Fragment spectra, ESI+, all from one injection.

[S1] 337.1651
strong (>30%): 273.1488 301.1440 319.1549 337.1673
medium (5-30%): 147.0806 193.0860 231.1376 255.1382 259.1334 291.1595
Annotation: Not annotated. RT 5.6 min.

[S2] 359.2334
strong (>30%): 205.1340 [C12H17N2O+ (C9H14O2 lost)] 359.2348 [C21H31N2O3+ precursor]
medium (5-30%): 107.0856 [C8H11+] 122.0965 [C8H12N+] 133.1013 [C10H13+] 135.0805 [C9H11O+] 149.0962 [C10H13O+] 161.0962 [C11H13O+ (C10H18N2O2 lost)] 164.1072 [C10H14NO+ (C11H17NO2 lost)] 176.1070 [C11H14NO+ (C10H17NO2 lost)]
Annotation: Likely formula C21H30N2O3 ([M+H]+, ion C21H31N2O3+). RT 5.6 min.

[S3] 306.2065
strong (>30%): 288.1960 [C18H26NO2+ (H2O lost)] 306.2066 [C18H28NO3+ precursor]
medium (5-30%): 160.1122 [C11H14N+ (C7H14O3 lost)] 270.1853 [C18H24NO+ (2 H2O lost)]
weak (<5%): 148.1121 [C10H14N+ (C8H14O3 lost)] 163.1121 [C11H15O+ (C7H13NO2 lost)] 211.0965 239.0916 288.1260 288.1631
Annotation: Likely formula C18H27NO3 ([M+H]+, ion C18H28NO3+). RT 5.6 min.

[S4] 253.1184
strong (>30%): 253.1188 [C12H17N2O4+ precursor]
medium (5-30%): 161.0711 [C9H9N2O+ (C3H8O3 lost)] 189.0662 [C10H9N2O2+ (C2H8O2 lost)] 193.0985 194.1050 [C10H14N2O2+•] 221.0930 [C11H13N2O3+ (CH4O lost)]
weak (<5%): 133.0760 [C8H9N2+ (C4H8O4 lost)] 147.0554 [C8H7N2O+ (C4H10O3 lost)] 207.1015 235.1323
Annotation: Likely formula C12H16N2O4 ([M+H]+, ion C12H17N2O4+). RT 5.7 min.
Candidates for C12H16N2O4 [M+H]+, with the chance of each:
methyl 3-[5-(3-methoxy-3-oxopropyl)pyrazin-2-yl]propanoate, COC(=O)CCc1cnc(CCC(=O)OC)cn1, p=0.11
other, p=0.89

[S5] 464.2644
strong (>30%): 234.1492 [C14H20NO2+] 358.1868 [C17H28NO7+ (C8H10 lost)] 464.2643 [C25H38NO7+ precursor]
medium (5-30%): 91.0544 [C7H7+] 93.0700 [C7H9+] 100.0758 [C5H10NO+] 101.0598 [C5H9O2+] 117.0701 [C9H9+] 119.0857 [C9H11+] 180.1020 [C10H14NO2+]
Annotation: Ion formula C25H38NO7+; adduct and structure open. RT 5.7 min.

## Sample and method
Source given for the study: environmental samples
MS platform: Q Exactive
Material: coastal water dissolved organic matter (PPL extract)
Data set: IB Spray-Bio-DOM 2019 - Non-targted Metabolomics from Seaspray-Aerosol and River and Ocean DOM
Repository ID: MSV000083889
